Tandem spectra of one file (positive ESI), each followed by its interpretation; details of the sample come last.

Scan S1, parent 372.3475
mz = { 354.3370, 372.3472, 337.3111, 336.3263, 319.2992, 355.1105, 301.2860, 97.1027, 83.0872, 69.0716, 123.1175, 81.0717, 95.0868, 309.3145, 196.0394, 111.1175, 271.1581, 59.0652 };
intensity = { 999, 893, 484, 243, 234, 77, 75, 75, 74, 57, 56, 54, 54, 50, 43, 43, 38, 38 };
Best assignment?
C22H46NO3+; most likely C22H45NO3 as [M+H]+. No structure assigned. Estimated probability 0.89. Eluted at 1.4 min.
Assigned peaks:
m/z 95.0868 C7H11+
m/z 111.1175 C8H15+
m/z 123.1175 C9H15+
m/z 309.3145 C21H41O+ loss of CH5NO2
m/z 319.2992 C22H39O+ loss of 2 H2O + NH3
m/z 336.3263 C22H42NO+ loss of 2 H2O
m/z 337.3111 C22H41O2+ loss of H2O + NH3
m/z 354.3370 C22H44NO2+ loss of H2O
m/z 372.3472 precursor

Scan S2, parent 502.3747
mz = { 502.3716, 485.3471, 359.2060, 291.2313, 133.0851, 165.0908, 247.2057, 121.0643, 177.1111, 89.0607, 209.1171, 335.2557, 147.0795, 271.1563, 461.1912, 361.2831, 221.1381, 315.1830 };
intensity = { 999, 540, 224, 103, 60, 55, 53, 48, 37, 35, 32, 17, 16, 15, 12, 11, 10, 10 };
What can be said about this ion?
C27H52NO7+; most likely C27H48O7 as [M+NH4]+. No structure assigned. Estimated probability 0.90. Eluted at 1.5 min.
Candidates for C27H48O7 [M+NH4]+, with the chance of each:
0.13 CCCCCCC(C)(C)c1ccc(OCCOCCOCCOCCOCCOCCO)cc1
0.12 CCCCCCCCCc1ccc(OCCOCCOCCOCCOCCOCCO)cc1
0.75 other
Assigned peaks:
m/z 121.0643 C8H9O+
m/z 165.0908 C10H13O2+
m/z 209.1171 C12H17O3+
m/z 247.2057 C17H27O+
m/z 359.2060 C18H31O7+
m/z 485.3471 C27H49O7+ loss of NH3
m/z 502.3716 precursor

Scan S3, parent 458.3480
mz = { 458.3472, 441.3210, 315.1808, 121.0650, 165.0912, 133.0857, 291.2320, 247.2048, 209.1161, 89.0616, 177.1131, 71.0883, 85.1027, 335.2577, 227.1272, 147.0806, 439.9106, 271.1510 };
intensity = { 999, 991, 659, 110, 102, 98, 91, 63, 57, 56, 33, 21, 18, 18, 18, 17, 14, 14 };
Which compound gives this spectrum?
C25H48NO6+; most likely C25H44O6 as [M+NH4]+. No structure assigned. Class: Benzene and substituted derivatives. Estimated probability 0.99. Eluted at 1.5 min.
Candidates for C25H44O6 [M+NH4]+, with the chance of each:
0.50 CCCCCCC(C)(C)c1ccc(OCCOCCOCCOCCOCCO)cc1
0.06 CCCCCCCCCc1ccc(OCCOCCOCCOCCOCCO)cc1
0.04 CCC(C)CCC(CC)c1ccc(OCCOCCOCCOCCOCCO)cc1
0.04 CCCCCC(C)(CC)c1ccc(OCCOCCOCCOCCOCCO)cc1
0.36 other
Assigned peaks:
m/z 121.0650 C8H9O+
m/z 165.0912 C10H13O2+
m/z 209.1161 C12H17O3+
m/z 247.2048 C17H27O+
m/z 315.1808 C16H27O6+
m/z 441.3210 C25H45O6+ loss of NH3
m/z 458.3472 precursor

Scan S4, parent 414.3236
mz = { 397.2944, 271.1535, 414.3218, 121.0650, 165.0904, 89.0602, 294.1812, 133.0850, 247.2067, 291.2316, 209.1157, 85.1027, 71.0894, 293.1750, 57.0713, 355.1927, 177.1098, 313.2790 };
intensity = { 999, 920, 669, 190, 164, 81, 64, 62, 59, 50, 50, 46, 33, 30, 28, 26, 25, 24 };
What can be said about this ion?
C23H44NO5+; most likely C23H40O5 as [M+NH4]+. No structure assigned. Estimated probability 0.99. Eluted at 1.6 min.
Candidates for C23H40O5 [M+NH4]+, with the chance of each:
0.43 CCCCCCC(C)(C)c1ccc(OCCOCCOCCOCCO)cc1
0.14 nonoxynol 4, CCCCCCCCCc1ccc(OCCOCCOCCOCCO)cc1
0.03 CCCCCC(C)(CC)c1ccc(OCCOCCOCCOCCO)cc1
0.40 other
Assigned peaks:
m/z 121.0650 C8H9O+
m/z 165.0904 C10H13O2+
m/z 271.1535 C14H23O5+
m/z 397.2944 C23H41O5+ loss of NH3
m/z 414.3218 precursor

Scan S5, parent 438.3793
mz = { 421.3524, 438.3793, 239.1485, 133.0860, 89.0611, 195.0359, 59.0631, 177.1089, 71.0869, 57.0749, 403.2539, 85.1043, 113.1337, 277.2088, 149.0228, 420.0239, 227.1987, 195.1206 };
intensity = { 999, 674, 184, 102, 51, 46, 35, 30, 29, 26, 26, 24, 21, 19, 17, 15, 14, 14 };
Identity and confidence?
C23H52NO6+; most likely C23H48O6 as [M+NH4]+. No structure assigned. Class: Organooxygen compounds. Estimated probability 0.96. Eluted at 1.7 min.
Candidates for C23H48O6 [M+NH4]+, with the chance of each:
0.13 2-[2-[2-[2-(2-tridecoxyethoxy)ethoxy]ethoxy]ethoxy]ethanol, CCCCCCCCCCCCCOCCOCCOCCOCCOCCO
0.09 CC(C)CCCCCCCCCCOCCOCCOCCOCCOCCO
0.03 CCCCCCCCCCC(C)COCCOCCOCCOCCOCCO (in silico)
0.75 other
Assigned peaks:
m/z 239.1485 C10H23O6+
m/z 421.3524 C23H49O6+ loss of NH3
m/z 438.3793 precursor

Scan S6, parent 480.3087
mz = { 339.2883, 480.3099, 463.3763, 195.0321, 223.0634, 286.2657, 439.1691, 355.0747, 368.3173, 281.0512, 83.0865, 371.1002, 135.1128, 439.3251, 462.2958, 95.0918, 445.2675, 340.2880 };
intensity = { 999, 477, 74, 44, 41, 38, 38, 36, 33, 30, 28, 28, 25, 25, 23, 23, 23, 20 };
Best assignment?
Lipid: LPE 18:1 (C23H46NO7P, [M+H]+). Eluted at 1.8 min.
Assigned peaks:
m/z 339.2883 C21H39O3+
m/z 480.3099 precursor

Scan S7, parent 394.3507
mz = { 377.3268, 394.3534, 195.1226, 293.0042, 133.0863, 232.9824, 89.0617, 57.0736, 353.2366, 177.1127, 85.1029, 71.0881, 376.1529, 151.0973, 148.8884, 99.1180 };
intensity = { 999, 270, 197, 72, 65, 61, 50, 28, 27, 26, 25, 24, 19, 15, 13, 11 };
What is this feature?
C21H48NO5+; most likely C21H44O5 as [M+NH4]+. No structure assigned. Class: Organooxygen compounds. Estimated probability 0.91. Eluted at 1.8 min.
Candidates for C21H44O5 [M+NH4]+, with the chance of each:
0.25 2-[2-[2-(2-tridecoxyethoxy)ethoxy]ethoxy]ethanol, CCCCCCCCCCCCCOCCOCCOCCOCCO
0.03 2-[2-[2-[2-(11-methyldodecoxy)ethoxy]ethoxy]ethoxy]ethanol, CC(C)CCCCCCCCCCOCCOCCOCCOCCO
0.72 other
Assigned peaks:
m/z 195.1226 C8H19O5+
m/z 377.3268 C21H45O5+ loss of NH3
m/z 394.3534 precursor

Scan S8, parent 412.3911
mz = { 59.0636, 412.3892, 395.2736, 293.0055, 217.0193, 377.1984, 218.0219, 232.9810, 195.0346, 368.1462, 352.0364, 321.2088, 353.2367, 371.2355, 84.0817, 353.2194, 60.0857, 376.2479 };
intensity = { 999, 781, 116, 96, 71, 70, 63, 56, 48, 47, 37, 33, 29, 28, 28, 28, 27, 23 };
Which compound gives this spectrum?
Unassigned. Eluted at 1.8 min.

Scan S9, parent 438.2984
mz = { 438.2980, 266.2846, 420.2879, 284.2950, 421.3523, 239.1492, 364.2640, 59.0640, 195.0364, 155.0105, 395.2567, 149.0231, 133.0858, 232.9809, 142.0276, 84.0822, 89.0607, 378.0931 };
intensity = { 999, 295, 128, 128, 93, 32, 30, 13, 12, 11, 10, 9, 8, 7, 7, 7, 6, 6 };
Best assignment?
[M+H]+ of C21H44NO6P. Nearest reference: LPE O-16:1; the fit is partial. Belongs to ether lysophosphatidylethanolamine. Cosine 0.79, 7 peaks. Eluted at 2.0 min.
Assigned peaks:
m/z 142.0276 C2H9NO4P+
m/z 155.0105 C3H8O5P+
m/z 266.2846 C18H36N+
m/z 284.2950 C18H38NO+
m/z 420.2879 C21H43NO5P+ loss of H2O
m/z 438.2980 precursor

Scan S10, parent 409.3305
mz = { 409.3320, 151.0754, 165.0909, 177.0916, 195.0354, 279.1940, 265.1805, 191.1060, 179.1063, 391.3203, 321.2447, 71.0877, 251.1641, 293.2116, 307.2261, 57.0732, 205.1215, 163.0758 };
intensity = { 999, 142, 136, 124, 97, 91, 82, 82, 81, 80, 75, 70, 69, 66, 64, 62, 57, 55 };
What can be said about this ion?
Formula only (level 4): ion C25H45O4+; adduct uncertain. Eluted at 2.1 min.
Assigned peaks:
m/z 151.0754 C9H11O2+
m/z 163.0758 C10H11O2+
m/z 165.0909 C10H13O2+
m/z 177.0916 C11H13O2+
m/z 179.1063 C11H15O2+
m/z 191.1060 C12H15O2+
m/z 205.1215 C13H17O2+
m/z 251.1641 C15H23O3+
m/z 265.1805 C16H25O3+
m/z 279.1940 C17H27O3+
m/z 293.2116 C18H29O3+
m/z 307.2261 C19H31O3+
m/z 321.2447 C20H33O3+ loss of C5H12O
m/z 391.3203 C25H43O3+ loss of H2O
m/z 409.3320 precursor

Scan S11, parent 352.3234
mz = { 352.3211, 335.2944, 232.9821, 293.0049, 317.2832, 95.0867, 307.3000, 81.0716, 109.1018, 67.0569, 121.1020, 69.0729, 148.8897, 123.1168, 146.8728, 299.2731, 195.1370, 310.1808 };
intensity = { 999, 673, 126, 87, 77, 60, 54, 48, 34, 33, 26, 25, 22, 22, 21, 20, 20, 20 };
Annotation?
Composition C22H42NO2+; not identified further. Estimated probability 0.99. Eluted at 2.1 min.
Assigned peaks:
m/z 95.0867 C7H11+
m/z 109.1018 C8H13+
m/z 307.3000 C21H39O+ loss of CH3NO
m/z 317.2832 C22H37O+ loss of H2O + NH3
m/z 335.2944 C22H39O2+ loss of NH3
m/z 352.3211 precursor

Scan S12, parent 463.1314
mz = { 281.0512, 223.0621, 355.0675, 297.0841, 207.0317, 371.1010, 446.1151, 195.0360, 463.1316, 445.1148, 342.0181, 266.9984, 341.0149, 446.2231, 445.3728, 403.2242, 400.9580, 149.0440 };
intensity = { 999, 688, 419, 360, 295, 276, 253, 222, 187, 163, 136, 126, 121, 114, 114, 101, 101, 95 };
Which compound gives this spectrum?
No annotation. Eluted at 2.1 min.

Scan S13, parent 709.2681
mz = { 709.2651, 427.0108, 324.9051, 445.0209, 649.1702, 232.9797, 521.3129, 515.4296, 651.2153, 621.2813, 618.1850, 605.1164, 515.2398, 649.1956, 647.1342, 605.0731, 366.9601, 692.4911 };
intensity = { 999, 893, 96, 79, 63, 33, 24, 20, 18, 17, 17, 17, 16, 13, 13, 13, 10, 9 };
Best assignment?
Not annotated. Eluted at 2.5 min.

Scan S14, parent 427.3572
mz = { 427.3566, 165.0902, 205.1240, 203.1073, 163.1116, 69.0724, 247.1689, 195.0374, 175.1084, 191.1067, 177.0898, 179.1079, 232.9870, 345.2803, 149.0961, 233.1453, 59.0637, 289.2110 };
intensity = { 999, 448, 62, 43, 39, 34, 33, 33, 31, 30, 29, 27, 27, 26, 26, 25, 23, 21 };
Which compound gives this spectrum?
Composition C29H47O2+; not identified further. Class: Prenol lipids. Estimated probability 0.99. Eluted at 2.6 min.
Candidates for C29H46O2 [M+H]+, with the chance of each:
0.43 CC(C)=CCCC(C)=CCCC(C)CCCC1(C)CCc2c(C)c(O)c(C)c(C)c2O1
0.05 C=CC(C(C)CCC=C(C)CCCC(C)C)C1(C)CCc2c(C)c(O)c(C)c(C)c2O1
0.03 CC(C)=CCCC(C)=CCCC(C)=CCCC(C)CCc1c(C)c(O)c(C)c(C)c1O
0.49 other
Assigned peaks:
m/z 149.0961 C10H13O+
m/z 163.1116 C11H15O+
m/z 165.0902 C10H13O2+
m/z 179.1079 C11H15O2+
m/z 191.1067 C12H15O2+
m/z 203.1073 C13H15O2+
m/z 205.1240 C13H17O2+
m/z 247.1689 C16H23O2+
m/z 345.2803 C23H37O2+ loss of C6H10
m/z 427.3566 precursor

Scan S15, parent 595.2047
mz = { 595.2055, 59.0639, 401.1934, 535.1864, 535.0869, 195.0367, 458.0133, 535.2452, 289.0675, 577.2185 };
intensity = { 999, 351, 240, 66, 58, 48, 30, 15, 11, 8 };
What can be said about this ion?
No confident match or formula. Eluted at 3.0 min.

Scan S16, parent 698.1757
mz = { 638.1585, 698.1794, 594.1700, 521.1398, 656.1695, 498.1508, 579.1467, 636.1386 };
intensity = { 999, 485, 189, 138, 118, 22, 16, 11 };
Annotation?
No annotation. Eluted at 3.1 min.

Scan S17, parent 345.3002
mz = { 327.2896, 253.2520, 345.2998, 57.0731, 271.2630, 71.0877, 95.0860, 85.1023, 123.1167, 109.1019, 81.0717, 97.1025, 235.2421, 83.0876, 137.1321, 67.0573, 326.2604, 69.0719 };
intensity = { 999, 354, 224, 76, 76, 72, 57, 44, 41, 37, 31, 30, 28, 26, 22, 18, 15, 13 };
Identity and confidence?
Composition C20H41O4+; not identified further. Class: Glycerolipids. Estimated probability 1.00. Eluted at 3.1 min.
Assigned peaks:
m/z 85.1023 C6H13+
m/z 95.0860 C7H11+
m/z 123.1167 C9H15+
m/z 253.2520 C17H33O+ loss of C3H8O3
m/z 271.2630 C17H35O2+ loss of C3H6O2
m/z 327.2896 C20H39O3+ loss of H2O
m/z 345.2998 precursor

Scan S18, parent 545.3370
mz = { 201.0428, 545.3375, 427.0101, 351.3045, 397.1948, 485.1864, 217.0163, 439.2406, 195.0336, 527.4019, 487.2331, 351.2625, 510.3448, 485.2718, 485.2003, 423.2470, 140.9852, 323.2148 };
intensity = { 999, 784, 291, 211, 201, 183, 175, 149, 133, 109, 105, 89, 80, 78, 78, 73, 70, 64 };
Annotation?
Unassigned. Eluted at 3.2 min.

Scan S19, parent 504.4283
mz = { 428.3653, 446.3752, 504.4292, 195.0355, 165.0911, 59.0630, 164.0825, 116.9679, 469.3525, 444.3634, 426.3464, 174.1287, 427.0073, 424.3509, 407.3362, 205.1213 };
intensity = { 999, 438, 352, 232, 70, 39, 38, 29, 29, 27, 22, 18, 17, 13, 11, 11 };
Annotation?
Unassigned. Eluted at 3.5 min.

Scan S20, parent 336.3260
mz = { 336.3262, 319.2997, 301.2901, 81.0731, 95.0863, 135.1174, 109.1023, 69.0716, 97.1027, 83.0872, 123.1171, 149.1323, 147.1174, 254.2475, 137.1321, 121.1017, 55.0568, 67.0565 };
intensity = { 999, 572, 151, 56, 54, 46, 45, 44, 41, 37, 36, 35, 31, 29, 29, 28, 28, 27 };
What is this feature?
Composition C22H42NO+; not identified further. Estimated probability 0.99. Eluted at 3.8 min.
Assigned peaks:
m/z 95.0863 C7H11+
m/z 109.1023 C8H13+
m/z 121.1017 C9H13+
m/z 123.1171 C9H15+
m/z 135.1174 C10H15+
m/z 137.1321 C10H17+
m/z 147.1174 C11H15+
m/z 149.1323 C11H17+
m/z 254.2475 C16H32NO+ loss of C6H10
m/z 301.2901 C22H37+ loss of H2O + NH3
m/z 319.2997 C22H39O+ loss of NH3
m/z 336.3262 precursor

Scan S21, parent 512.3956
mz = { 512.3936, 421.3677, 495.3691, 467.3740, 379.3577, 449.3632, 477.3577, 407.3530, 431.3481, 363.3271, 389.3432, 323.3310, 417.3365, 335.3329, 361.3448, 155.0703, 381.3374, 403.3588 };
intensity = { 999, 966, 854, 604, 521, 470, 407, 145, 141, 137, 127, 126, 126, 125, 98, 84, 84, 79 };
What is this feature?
C29H54NO6+; most likely C29H50O6 as [M+NH4]+. No structure assigned. Estimated probability 0.88. Eluted at 3.8 min.
Assigned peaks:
m/z 155.0703 C8H11O3+
m/z 323.3310 C22H43O+
m/z 335.3329 C23H43O+
m/z 361.3448 C25H45O+
m/z 363.3271 C24H43O2+
m/z 379.3577 C25H47O2+
m/z 381.3374 C24H45O3+
m/z 389.3432 C26H45O2+
m/z 403.3588 C27H47O2+
m/z 407.3530 C26H47O3+
m/z 417.3365 C27H45O3+ loss of C2H9NO3
m/z 421.3677 C27H49O3+ loss of C2H5NO3
m/z 449.3632 C28H49O4+ loss of CH5NO2
m/z 467.3740 C28H51O5+ loss of CH3NO
m/z 477.3577 C29H49O5+ loss of H2O + NH3
m/z 495.3691 C29H51O6+ loss of NH3
m/z 512.3936 precursor

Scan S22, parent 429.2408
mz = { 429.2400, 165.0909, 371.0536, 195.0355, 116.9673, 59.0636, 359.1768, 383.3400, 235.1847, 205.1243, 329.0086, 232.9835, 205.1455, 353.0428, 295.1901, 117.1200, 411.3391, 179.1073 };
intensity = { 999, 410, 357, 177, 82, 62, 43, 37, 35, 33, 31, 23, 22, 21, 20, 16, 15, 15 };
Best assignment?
No confident match or formula. Eluted at 4.0 min.

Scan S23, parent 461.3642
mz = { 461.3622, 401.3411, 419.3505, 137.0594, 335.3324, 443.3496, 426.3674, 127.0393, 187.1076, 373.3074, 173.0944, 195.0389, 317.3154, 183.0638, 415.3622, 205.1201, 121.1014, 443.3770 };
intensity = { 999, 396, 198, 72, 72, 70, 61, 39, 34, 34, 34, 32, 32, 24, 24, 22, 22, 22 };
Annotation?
Composition C29H49O4+; not identified further. Estimated probability 0.97. Eluted at 4.1 min.
Assigned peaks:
m/z 121.1014 C9H13+
m/z 127.0393 C6H7O3+
m/z 137.0594 C8H9O2+
m/z 335.3324 C23H43O+
m/z 401.3411 C27H45O2+ loss of C2H4O2
m/z 419.3505 C27H47O3+ loss of C2H2O
m/z 443.3496 C29H47O3+ loss of H2O
m/z 461.3622 precursor

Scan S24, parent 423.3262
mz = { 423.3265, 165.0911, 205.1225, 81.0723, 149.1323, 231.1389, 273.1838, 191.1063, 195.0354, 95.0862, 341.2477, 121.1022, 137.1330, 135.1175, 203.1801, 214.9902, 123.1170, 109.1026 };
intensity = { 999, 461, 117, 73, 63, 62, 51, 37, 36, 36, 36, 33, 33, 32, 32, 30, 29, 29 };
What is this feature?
Composition C29H43O2+; not identified further. Class: Prenol lipids. Estimated probability 1.00. Eluted at 4.2 min.
Candidates, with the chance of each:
0.30 Vatiquinone, CC(C)=CCCC(C)=CCCC(C)=CCCC(C)(O)CCC1=C(C)C(=O)C(C)=C(C)C1=O as [M+H-H2O]+
0.10 CC(C)=CCCC(C)=CC=CC(C)=CCCC1(C)CCc2c(C)c(O)c(C)c(C)c2O1 as [M+H]+
0.60 other
Assigned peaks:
m/z 95.0862 C7H11+
m/z 121.1022 C9H13+
m/z 123.1170 C9H15+
m/z 135.1175 C10H15+
m/z 137.1330 C10H17+
m/z 149.1323 C11H17+
m/z 165.0911 C10H13O2+
m/z 191.1063 C12H15O2+
m/z 203.1801 C15H23+
m/z 205.1225 C13H17O2+
m/z 231.1389 C15H19O2+
m/z 273.1838 C18H25O2+
m/z 341.2477 C23H33O2+ loss of C6H10
m/z 423.3265 precursor

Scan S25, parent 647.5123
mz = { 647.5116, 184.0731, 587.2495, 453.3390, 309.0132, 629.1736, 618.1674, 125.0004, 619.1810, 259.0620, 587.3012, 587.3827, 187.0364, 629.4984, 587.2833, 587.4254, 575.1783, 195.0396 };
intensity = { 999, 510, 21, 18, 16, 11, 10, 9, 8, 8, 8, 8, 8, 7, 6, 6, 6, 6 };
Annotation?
sphingomyelin; SM 30:1;O2; C35H71N2O6P; [M+H]+. Eluted at 4.3 min.
Assigned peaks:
m/z 184.0731 C5H15NO4P+
m/z 647.5116 precursor

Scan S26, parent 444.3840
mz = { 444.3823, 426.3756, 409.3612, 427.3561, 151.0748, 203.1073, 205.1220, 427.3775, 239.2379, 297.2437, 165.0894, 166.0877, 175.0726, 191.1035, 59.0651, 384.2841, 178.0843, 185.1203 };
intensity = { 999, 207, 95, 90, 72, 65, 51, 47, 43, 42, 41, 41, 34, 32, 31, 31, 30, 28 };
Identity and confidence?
Composition C29H50NO2+; not identified further. Estimated probability 0.92. Eluted at 4.3 min.
Assigned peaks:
m/z 151.0748 C9H11O2+
m/z 166.0877 C9H12NO2+
m/z 185.1203 C13H15N+•
m/z 203.1073 C13H15O2+
m/z 205.1220 C13H17O2+
m/z 239.2379 C16H31O+
m/z 297.2437 C21H31N+•
m/z 426.3756 C29H48NO+ loss of H2O
m/z 427.3561 C29H47O2+ loss of NH3
m/z 444.3823 precursor

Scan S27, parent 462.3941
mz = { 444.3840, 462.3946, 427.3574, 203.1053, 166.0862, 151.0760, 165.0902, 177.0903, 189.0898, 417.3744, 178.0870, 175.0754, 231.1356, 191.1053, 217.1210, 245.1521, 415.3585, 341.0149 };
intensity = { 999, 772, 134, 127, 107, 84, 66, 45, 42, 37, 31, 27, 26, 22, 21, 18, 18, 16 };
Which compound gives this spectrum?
Ion formula probably C29H52NO3+. Estimated probability 0.67. Eluted at 4.3 min.
Assigned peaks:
m/z 151.0760 C9H11O2+
m/z 165.0902 C10H13O2+
m/z 166.0862 C9H12NO2+
m/z 177.0903 C11H13O2+
m/z 427.3574 C29H47O2+ loss of H2O + NH3
m/z 444.3840 C29H50NO2+ loss of H2O
m/z 462.3946 precursor

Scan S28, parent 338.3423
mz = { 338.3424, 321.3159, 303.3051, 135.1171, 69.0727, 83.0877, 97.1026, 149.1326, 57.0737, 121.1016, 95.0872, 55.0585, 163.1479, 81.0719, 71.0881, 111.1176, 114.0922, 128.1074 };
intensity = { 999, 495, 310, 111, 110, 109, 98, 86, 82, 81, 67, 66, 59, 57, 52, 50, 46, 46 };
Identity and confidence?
Composition C22H44NO+; not identified further. Class: Fatty Acyls. Estimated probability 1.00. Eluted at 4.4 min.
Assigned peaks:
m/z 111.1176 C8H15+
m/z 114.0922 C6H12NO+
m/z 121.1016 C9H13+
m/z 128.1074 C7H14NO+
m/z 135.1171 C10H15+
m/z 149.1326 C11H17+
m/z 163.1479 C12H19+
m/z 303.3051 C22H39+ loss of H2O + NH3
m/z 321.3159 C22H41O+ loss of NH3
m/z 338.3424 precursor

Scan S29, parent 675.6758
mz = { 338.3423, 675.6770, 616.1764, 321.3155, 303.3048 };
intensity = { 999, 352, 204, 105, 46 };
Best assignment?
Composition C44H87N2O2+; not identified further. Estimated probability 0.98. Eluted at 4.4 min.
Assigned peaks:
m/z 303.3048 C22H39+
m/z 321.3155 C22H41O+
m/z 338.3423 C22H44NO+
m/z 675.6770 precursor

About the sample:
Sample origin: Homo sapiens
Method: QTOF positive mode
Material: white subcutaneous adipose tissue
Study: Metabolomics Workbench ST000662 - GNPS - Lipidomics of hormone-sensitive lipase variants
